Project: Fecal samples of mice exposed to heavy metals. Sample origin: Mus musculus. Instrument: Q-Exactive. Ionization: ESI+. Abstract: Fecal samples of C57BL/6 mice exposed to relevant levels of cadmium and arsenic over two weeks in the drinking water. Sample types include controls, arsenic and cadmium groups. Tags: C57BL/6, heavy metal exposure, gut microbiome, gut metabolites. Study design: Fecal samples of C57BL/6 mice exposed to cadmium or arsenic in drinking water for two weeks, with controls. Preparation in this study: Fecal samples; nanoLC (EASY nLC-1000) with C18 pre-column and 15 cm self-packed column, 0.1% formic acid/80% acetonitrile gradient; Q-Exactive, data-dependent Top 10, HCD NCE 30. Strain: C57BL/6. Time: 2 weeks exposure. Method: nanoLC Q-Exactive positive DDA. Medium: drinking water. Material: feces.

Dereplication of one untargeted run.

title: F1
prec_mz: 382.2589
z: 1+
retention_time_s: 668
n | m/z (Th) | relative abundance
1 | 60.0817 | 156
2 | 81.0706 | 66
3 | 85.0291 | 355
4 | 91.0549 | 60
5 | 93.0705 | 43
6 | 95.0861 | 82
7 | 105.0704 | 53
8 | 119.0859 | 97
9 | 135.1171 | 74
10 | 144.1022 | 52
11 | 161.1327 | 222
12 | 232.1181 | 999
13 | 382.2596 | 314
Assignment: Composition C21H36NO5+; not identified further. Estimated probability 0.98.
Assigned peaks: m/z 60.0817 C3H10N+; m/z 81.0706 C6H9+; m/z 85.0291 C4H5O2+; m/z 91.0549 C7H7+; m/z 93.0705 C7H9+; m/z 95.0861 C7H11+; m/z 105.0704 C8H9+; m/z 119.0859 C9H11+; m/z 135.1171 C10H15+; m/z 144.1022 C7H14NO2+; m/z 161.1327 C12H17+; m/z 232.1181 C10H18NO5+ (C11H18 lost); m/z 382.2596 precursor

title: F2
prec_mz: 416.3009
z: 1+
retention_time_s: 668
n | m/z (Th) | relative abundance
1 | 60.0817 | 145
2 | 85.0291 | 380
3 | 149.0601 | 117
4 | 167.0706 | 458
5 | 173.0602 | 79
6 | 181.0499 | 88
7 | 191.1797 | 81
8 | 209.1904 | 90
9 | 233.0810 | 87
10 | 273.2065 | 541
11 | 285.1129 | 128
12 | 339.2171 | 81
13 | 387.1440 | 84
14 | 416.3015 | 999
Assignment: Fragments are those of a acylcarnitine. Mass fits CAR 15:1;O2, C22H41NO6, as [M+H]+.
Assigned peaks: m/z 60.0817 C3H10N+; m/z 85.0291 C4H5O2+; m/z 149.0601 C9H9O2+; m/z 167.0706 C9H11O3+; m/z 173.0602 C11H9O2+; m/z 181.0499 C9H9O4+; m/z 191.1797 C14H23+; m/z 209.1904 C14H25O+; m/z 273.2065 C15H29O4+ (C7H13NO2 lost); m/z 339.2171 C19H31O5+ (C3H11NO lost); m/z 416.3015 precursor

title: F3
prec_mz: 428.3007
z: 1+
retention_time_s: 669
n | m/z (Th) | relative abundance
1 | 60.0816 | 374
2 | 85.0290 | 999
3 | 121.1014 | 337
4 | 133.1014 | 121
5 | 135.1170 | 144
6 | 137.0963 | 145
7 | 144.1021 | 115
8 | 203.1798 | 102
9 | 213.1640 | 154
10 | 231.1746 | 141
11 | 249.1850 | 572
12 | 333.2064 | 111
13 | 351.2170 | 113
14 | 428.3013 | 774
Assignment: Lipid: CAR 16:2;O2 (C23H41NO6, [M+H]+).
Assigned peaks: m/z 60.0816 C3H10N+; m/z 85.0290 C4H5O2+; m/z 121.1014 C9H13+; m/z 133.1014 C10H13+; m/z 135.1170 C10H15+; m/z 137.0963 C9H13O+; m/z 144.1021 C7H14NO2+; m/z 203.1798 C15H23+; m/z 213.1640 C16H21+; m/z 231.1746 C16H23O+ (C7H19NO5 lost); m/z 249.1850 C16H25O2+ (C7H17NO4 lost); m/z 333.2064 C20H29O4+ (C3H13NO2 lost); m/z 351.2170 C20H31O5+ (C3H11NO lost); m/z 428.3013 precursor

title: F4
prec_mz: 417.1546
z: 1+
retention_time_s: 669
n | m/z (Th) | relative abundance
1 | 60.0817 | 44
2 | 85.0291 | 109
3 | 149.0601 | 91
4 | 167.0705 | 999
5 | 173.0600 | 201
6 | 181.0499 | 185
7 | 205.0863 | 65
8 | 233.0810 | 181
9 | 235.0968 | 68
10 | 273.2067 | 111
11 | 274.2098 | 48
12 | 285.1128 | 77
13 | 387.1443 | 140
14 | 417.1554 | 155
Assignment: Composition C22H25O8+; not identified further. Estimated probability 0.99.
Possible structures for C22H26O9 [M+H-H2O]+ (probability): Ciwujiatone, COc1cc(C(=O)C2COC(c3cc(OC)c(O)c(OC)c3)C2CO)cc(OC)c1O (0.34); something else (0.66)
Assigned peaks: m/z 85.0291 C4H5O2+; m/z 149.0601 C9H9O2+; m/z 167.0705 C9H11O3+; m/z 173.0600 C11H9O2+; m/z 181.0499 C9H9O4+; m/z 205.0863 C12H13O3+; m/z 233.0810 C13H13O4+ (C9H12O4 lost); m/z 235.0968 C13H15O4+ (C9H10O4 lost); m/z 285.1128 C17H17O4+ (C5H8O4 lost); m/z 387.1443 C21H23O7+ (CH2O lost); m/z 417.1554 precursor

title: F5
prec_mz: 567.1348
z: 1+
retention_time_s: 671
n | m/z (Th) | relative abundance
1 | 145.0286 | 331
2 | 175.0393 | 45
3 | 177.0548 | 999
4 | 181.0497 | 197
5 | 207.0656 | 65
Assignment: Tentative composition C25H27O15+. Estimated probability 0.66.
Possible structures for C25H26O15 [M+H]+ (probability): COc1cc(C=CC(=O)OC(C(=O)O)C(O)C(O)C(OC(=O)c2cc(OC)c(O)c(OC)c2)C(=O)O)ccc1O (in silico) (0.13); something else (0.87)
Assigned peaks: m/z 145.0286 C9H5O2+; m/z 175.0393 C10H7O3+; m/z 177.0548 C10H9O3+; m/z 181.0497 C9H9O4+; m/z 207.0656 C11H11O4+

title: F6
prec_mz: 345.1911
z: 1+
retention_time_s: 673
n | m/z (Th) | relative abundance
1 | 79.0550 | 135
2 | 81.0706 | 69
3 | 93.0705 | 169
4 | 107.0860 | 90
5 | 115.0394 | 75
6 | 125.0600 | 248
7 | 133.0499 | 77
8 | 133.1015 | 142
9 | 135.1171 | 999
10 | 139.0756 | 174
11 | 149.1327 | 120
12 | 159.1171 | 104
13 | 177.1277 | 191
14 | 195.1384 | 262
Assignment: Ion C17H29O7+, likely [M+H]+ of C17H28O7; structure open. Estimated probability 0.97.
Possible structures for C17H28O7 [M+H]+ (probability): CCC=CCC1C(CC(=O)O)CCC1OC1OCC(O)C(O)C1O (in silico) (0.13); something else (0.87)
Assigned peaks: m/z 79.0550 C6H7+; m/z 81.0706 C6H9+; m/z 93.0705 C7H9+; m/z 107.0860 C8H11+; m/z 115.0394 C5H7O3+; m/z 125.0600 C7H9O2+; m/z 133.0499 C5H9O4+; m/z 133.1015 C10H13+; m/z 135.1171 C10H15+; m/z 139.0756 C8H11O2+; m/z 149.1327 C11H17+ (C6H12O7 lost); m/z 159.1171 C12H15+ (C5H14O7 lost); m/z 177.1277 C12H17O+ (C5H12O6 lost); m/z 195.1384 C12H19O2+ (C5H10O5 lost)

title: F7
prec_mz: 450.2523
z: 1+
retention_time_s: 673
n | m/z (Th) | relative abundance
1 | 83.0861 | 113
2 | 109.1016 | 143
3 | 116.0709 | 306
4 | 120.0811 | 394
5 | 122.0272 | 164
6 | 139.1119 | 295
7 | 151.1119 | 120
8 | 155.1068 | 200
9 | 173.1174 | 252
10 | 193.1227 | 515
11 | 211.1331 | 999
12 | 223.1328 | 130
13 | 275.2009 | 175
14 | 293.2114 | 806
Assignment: Ion C21H40NO7S+, likely [M+H]+ of C21H39NO7S; structure open. Estimated probability 0.96.
Assigned peaks: m/z 83.0861 C6H11+; m/z 109.1016 C8H13+; m/z 116.0709 C5H10NO2+; m/z 120.0811 C8H10N+; m/z 122.0272 C3H8NO2S+; m/z 139.1119 C9H15O+; m/z 151.1119 C10H15O+; m/z 155.1068 C9H15O2+; m/z 173.1174 C9H17O3+; m/z 193.1227 C12H17O2+; m/z 211.1331 C12H19O3+; m/z 223.1328 C13H19O3+; m/z 275.2009 C18H27O2+ (C3H13NO5S lost); m/z 293.2114 C18H29O3+ (C3H11NO4S lost)

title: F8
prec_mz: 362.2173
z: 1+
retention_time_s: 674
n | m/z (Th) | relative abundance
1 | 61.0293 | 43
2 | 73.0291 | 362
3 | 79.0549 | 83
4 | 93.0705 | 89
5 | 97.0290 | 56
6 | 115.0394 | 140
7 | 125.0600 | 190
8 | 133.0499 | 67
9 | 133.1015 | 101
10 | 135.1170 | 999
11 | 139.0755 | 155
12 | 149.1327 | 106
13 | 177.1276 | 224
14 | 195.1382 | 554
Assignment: Level 3: related to the [M+NH4]+ ion of 2-[2-[(Z)-pent-2-enyl]-3-[3,4,5-trihydroxy-6-(hydroxymethyl)oxan-2-yl]oxycyclopentyl]acetic acid, CCC=CCC1C(CC(=O)O)CCC1OC1OC(CO)C(O)C(O)C1O, with -CH2O (-30.0106 Da). 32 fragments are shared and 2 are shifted. Formula C17H28O7, [M+NH4]+. The scaffold is a hypothesis.
Assigned peaks: m/z 61.0293 C2H5O2+; m/z 79.0549 C6H7+; m/z 93.0705 C7H9+; m/z 97.0290 C5H5O2+; m/z 115.0394 C5H7O3+; m/z 125.0600 C7H9O2+; m/z 133.1015 C10H13+; m/z 135.1170 C10H15+; m/z 139.0755 C8H11O2+; m/z 149.1327 C11H17+; m/z 177.1276 C12H17O+ (C5H15NO6 lost); m/z 195.1382 C12H19O2+ (C5H13NO5 lost)

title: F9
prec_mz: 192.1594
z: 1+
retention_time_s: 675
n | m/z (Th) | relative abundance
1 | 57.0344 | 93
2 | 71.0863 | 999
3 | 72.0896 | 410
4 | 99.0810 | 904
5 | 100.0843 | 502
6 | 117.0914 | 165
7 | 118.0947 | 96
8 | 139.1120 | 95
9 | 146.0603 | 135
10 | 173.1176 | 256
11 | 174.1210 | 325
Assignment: Ion C9H22NO3+, likely [M+NH4]+ of C9H18O3; structure open. Estimated probability 0.91.
Assigned peaks: m/z 57.0344 C3H5O+ (C6H17NO2 lost); m/z 71.0863 C5H11+ (C4H11NO3 lost); m/z 99.0810 C6H11O+ (C3H11NO2 lost); m/z 117.0914 C6H13O2+ (C3H9NO lost); m/z 139.1120 C9H15O+ (2 H2O + NH3 lost)

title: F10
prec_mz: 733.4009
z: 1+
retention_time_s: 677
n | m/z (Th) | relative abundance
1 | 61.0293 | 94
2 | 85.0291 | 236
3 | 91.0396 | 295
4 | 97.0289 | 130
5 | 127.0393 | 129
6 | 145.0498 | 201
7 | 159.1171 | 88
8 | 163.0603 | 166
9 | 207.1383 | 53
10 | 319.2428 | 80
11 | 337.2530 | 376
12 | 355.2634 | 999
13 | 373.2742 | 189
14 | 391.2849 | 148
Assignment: Ion C36H61O15+, likely [M+H]+ of C36H60O15; structure open. Estimated probability 0.98.
Assigned peaks: m/z 61.0293 C2H5O2+; m/z 85.0291 C4H5O2+; m/z 91.0396 C3H7O3+; m/z 97.0289 C5H5O2+; m/z 127.0393 C6H7O3+; m/z 145.0498 C6H9O4+; m/z 159.1171 C12H15+; m/z 163.0603 C6H11O5+; m/z 207.1383 C13H19O2+; m/z 319.2428 C24H31+; m/z 337.2530 C24H33O+; m/z 355.2634 C24H35O2+; m/z 373.2742 C24H37O3+; m/z 391.2849 C24H39O4+

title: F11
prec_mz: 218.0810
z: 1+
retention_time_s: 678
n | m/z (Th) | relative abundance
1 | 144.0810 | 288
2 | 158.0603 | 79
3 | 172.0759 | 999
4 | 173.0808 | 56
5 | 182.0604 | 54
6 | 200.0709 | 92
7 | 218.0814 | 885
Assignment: Ion C12H12NO3+, likely [M+H]+ of C12H11NO3; structure open. Estimated probability 0.93.
Assigned peaks: m/z 144.0810 C10H10N+ (C2H2O3 lost); m/z 158.0603 C10H8NO+ (C2H4O2 lost); m/z 172.0759 C11H10NO+ (CH2O2 lost); m/z 182.0604 C12H8NO+ (2 H2O lost); m/z 200.0709 C12H10NO2+ (H2O lost); m/z 218.0814 precursor

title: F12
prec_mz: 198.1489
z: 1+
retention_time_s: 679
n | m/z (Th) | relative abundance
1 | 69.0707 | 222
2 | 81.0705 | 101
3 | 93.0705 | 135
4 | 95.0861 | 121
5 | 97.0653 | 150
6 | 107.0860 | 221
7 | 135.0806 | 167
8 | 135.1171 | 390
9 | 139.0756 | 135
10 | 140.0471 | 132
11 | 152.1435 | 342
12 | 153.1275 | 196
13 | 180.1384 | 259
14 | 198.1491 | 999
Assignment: Composition C11H20NO2+; not identified further. Estimated probability 1.00.
Assigned peaks: m/z 69.0707 C5H9+ (C6H11NO2 lost); m/z 81.0705 C6H9+ (C5H11NO2 lost); m/z 93.0705 C7H9+ (C4H11NO2 lost); m/z 95.0861 C7H11+ (C4H9NO2 lost); m/z 97.0653 C6H9O+ (C5H11NO lost); m/z 107.0860 C8H11+ (C3H9NO2 lost); m/z 135.0806 C9H11O+ (C2H9NO lost); m/z 135.1171 C10H15+ (CH5NO2 lost); m/z 139.0756 C8H11O2+ (C3H9N lost); m/z 152.1435 C10H18N+ (CH2O2 lost); m/z 153.1275 C10H17O+ (CH3NO lost); m/z 180.1384 C11H18NO+ (H2O lost); m/z 198.1491 precursor

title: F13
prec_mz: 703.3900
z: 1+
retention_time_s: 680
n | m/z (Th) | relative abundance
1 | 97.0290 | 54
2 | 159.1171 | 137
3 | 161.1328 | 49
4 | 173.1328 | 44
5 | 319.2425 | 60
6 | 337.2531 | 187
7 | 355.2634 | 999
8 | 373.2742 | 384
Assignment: Ion C35H59O14+, likely [M+H]+ of C35H58O14; structure open. Estimated probability 0.99.
Assigned peaks: m/z 97.0290 C5H5O2+; m/z 159.1171 C12H15+; m/z 161.1328 C12H17+; m/z 173.1328 C13H17+; m/z 319.2425 C24H31+; m/z 337.2531 C24H33O+; m/z 355.2634 C24H35O2+; m/z 373.2742 C24H37O3+

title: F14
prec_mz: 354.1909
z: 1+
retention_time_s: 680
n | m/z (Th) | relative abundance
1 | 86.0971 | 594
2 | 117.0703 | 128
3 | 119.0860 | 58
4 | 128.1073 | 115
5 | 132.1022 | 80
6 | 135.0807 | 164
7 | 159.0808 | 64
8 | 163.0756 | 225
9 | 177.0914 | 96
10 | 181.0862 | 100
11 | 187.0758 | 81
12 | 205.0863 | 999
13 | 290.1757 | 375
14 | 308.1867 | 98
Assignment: Ion C18H28NO6+, likely [M+H]+ of C18H27NO6; structure open. Likely class: Carboxylic acids and derivatives. Estimated probability 0.95.
Possible structures for C18H27NO6 [M+H]+ (probability): CCC(C)C(NC(=O)CC1CCC(=O)C1CC=CCC(=O)O)C(=O)O (0.47); something else (0.53)
Assigned peaks: m/z 86.0971 C5H12N+; m/z 117.0703 C9H9+; m/z 119.0860 C9H11+; m/z 128.1073 C7H14NO+; m/z 132.1022 C6H14NO2+; m/z 135.0807 C9H11O+; m/z 159.0808 C11H11O+ (C7H17NO5 lost); m/z 163.0756 C10H11O2+ (C8H17NO4 lost); m/z 177.0914 C11H13O2+ (C7H15NO4 lost); m/z 181.0862 C10H13O3+ (C8H15NO3 lost); m/z 187.0758 C12H11O2+ (C6H17NO4 lost); m/z 205.0863 C12H13O3+ (C6H15NO3 lost); m/z 290.1757 C17H24NO3+ (CH2O2 + H2O lost); m/z 308.1867 C17H26NO4+ (CH2O2 lost)

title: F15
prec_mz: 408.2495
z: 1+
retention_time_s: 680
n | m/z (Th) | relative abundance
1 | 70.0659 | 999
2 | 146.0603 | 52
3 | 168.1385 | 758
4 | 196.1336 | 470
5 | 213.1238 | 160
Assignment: Ion C21H34N3O5+, likely [M+H]+ of C21H33N3O5; structure open. Estimated probability 0.99.
Possible structures for C21H33N3O5 [M+H]+ (probability): CC(C)CCC(=O)N1CCCC1C(=O)N1CCCC1C(=O)N1CCCC1C(=O)O (in silico) (0.20); something else (0.80)
Assigned peaks: m/z 70.0659 C4H8N+; m/z 146.0603 C9H8NO+; m/z 168.1385 C10H18NO+; m/z 196.1336 C11H18NO2+; m/z 213.1238 C10H17N2O3+ (C11H17NO2 lost)

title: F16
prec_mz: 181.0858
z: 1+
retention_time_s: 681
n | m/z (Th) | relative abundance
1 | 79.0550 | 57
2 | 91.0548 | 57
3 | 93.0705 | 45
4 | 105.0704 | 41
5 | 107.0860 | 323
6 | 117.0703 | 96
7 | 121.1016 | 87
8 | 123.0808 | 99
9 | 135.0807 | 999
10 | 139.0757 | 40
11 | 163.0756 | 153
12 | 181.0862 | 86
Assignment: Composition C10H13O3+; not identified further. Estimated probability 1.00.
Assigned peaks: m/z 79.0550 C6H7+ (C4H6O3 lost); m/z 91.0548 C7H7+ (C3H6O3 lost); m/z 93.0705 C7H9+ (C3H4O3 lost); m/z 105.0704 C8H9+ (C2H4O3 lost); m/z 107.0860 C8H11+ (C2H2O3 lost); m/z 117.0703 C9H9+ (CH2O2 + H2O lost); m/z 123.0808 C8H11O+ (C2H2O2 lost); m/z 135.0807 C9H11O+ (CH2O2 lost); m/z 139.0757 C8H11O2+ (C2H2O lost); m/z 163.0756 C10H11O2+ (H2O lost); m/z 181.0862 precursor

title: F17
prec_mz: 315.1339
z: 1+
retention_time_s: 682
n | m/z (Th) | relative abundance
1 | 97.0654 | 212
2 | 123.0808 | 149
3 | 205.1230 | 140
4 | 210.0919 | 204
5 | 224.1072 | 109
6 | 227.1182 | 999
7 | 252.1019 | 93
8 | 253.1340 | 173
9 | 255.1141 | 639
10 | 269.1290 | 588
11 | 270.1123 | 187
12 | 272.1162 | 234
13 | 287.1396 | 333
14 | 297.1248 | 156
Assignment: Ion C17H19N2O4+, likely [M+H]+ of C17H18N2O4; structure open. Estimated probability 0.88.
Possible structures for C17H18N2O4 [M+H]+ (probability): C=CC1=C(C)C(=O)NC1=Cc1[nH]c(C=O)c(CCC(=O)O)c1C (0.18); C=CC1=C(C)C(=Cc2[nH]c(C=O)c(CCC(=O)O)c2C)NC1=O (0.09); something else (0.73)
Assigned peaks: m/z 97.0654 C6H9O+; m/z 123.0808 C8H11O+ (C9H8N2O3 lost); m/z 205.1230 C13H17O2+ (C4H2N2O2 lost); m/z 210.0919 C14H12NO+ (C3H7NO3 lost); m/z 224.1072 C15H14NO+ (C2H5NO3 lost); m/z 227.1182 C14H15N2O+ (C3H4O3 lost); m/z 252.1019 C16H14NO2+ (CH5NO2 lost); m/z 253.1340 C16H17N2O+ (CH2O3 lost); m/z 255.1141 C15H15N2O2+ (C2H4O2 lost); m/z 269.1290 C16H17N2O2+ (CH2O2 lost); m/z 270.1123 C16H16NO3+ (CH3NO lost); m/z 272.1162 C15H16N2O3+•; m/z 287.1396 C16H19N2O3+ (CO lost); m/z 297.1248 C17H17N2O3+ (H2O lost)

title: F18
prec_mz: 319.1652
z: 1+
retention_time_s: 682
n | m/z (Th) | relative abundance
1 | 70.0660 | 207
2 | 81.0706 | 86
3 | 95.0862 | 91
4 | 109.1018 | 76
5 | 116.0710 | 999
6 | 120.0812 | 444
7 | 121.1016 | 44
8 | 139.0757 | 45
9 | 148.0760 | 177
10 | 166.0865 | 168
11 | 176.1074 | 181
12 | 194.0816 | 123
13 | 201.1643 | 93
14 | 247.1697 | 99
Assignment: Ion C17H23N2O4+, likely [M+H]+ of C17H22N2O4; structure open. Likely class: Carboxylic acids and derivatives. Estimated probability 0.80.
Assigned peaks: m/z 70.0660 C4H8N+; m/z 81.0706 C6H9+; m/z 95.0862 C7H11+; m/z 109.1018 C8H13+; m/z 116.0710 C5H10NO2+; m/z 120.0812 C8H10N+ (C9H13NO4 lost); m/z 121.1016 C9H13+ (C8H10N2O4 lost); m/z 139.0757 C8H11O2+ (C9H12N2O2 lost); m/z 148.0760 C9H10NO+ (C8H13NO3 lost); m/z 166.0865 C9H12NO2+ (C8H11NO2 lost); m/z 176.1074 C11H14NO+ (C6H9NO3 lost); m/z 194.0816 C10H12NO3+ (C7H11NO lost); m/z 201.1643 C15H21+ (C2H2N2O4 lost); m/z 247.1697 C16H23O2+ (CN2O2 lost)

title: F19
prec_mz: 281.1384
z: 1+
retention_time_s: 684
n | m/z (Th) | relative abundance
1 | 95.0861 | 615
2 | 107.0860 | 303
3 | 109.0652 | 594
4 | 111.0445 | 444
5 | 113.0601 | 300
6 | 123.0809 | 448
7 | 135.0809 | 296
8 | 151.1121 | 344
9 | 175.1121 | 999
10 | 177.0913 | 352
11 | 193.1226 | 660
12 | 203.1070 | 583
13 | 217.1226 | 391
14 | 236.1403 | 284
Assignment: Ion C15H21O5+, likely [M+H]+ of C15H20O5; structure open. Estimated probability 0.82.
Assigned peaks: m/z 95.0861 C7H11+ (C8H10O5 lost); m/z 107.0860 C8H11+ (C7H10O5 lost); m/z 109.0652 C7H9O+ (C8H12O4 lost); m/z 111.0445 C6H7O2+ (C9H14O3 lost); m/z 113.0601 C6H9O2+ (C9H12O3 lost); m/z 123.0809 C8H11O+ (C7H10O4 lost); m/z 135.0809 C9H11O+ (C6H10O4 lost); m/z 151.1121 C10H15O+ (C5H6O4 lost); m/z 175.1121 C12H15O+ (C3H6O4 lost); m/z 177.0913 C11H13O2+ (C4H8O3 lost); m/z 193.1226 C12H17O2+ (C3H4O3 lost); m/z 203.1070 C13H15O2+ (C2H6O3 lost); m/z 217.1226 C14H17O2+ (CH2O2 + H2O lost)

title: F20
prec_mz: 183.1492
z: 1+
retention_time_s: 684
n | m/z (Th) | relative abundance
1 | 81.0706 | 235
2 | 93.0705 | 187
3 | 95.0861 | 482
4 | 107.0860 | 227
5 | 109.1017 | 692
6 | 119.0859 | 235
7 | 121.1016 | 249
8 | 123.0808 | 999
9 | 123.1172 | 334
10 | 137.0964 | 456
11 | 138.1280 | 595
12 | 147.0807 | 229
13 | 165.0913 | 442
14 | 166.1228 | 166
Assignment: Composition C10H19N2O+; not identified further. Estimated probability 0.93.
Assigned peaks: m/z 81.0706 C6H9+ (C4H10N2O lost); m/z 93.0705 C7H9+ (C3H10N2O lost); m/z 95.0861 C7H11+ (C3H8N2O lost); m/z 107.0860 C8H11+ (C2H8N2O lost); m/z 109.1017 C8H13+ (C2H6N2O lost); m/z 119.0859 C9H11+ (CH8N2O lost); m/z 121.1016 C9H13+ (CH6N2O lost); m/z 123.0808 C8H11O+ (C2H8N2 lost); m/z 123.1172 C9H15+ (CH4N2O lost); m/z 137.0964 C9H13O+ (CH6N2 lost); m/z 138.1280 C9H16N+ (CH3NO lost); m/z 166.1228 C10H16NO+ (NH3 lost)
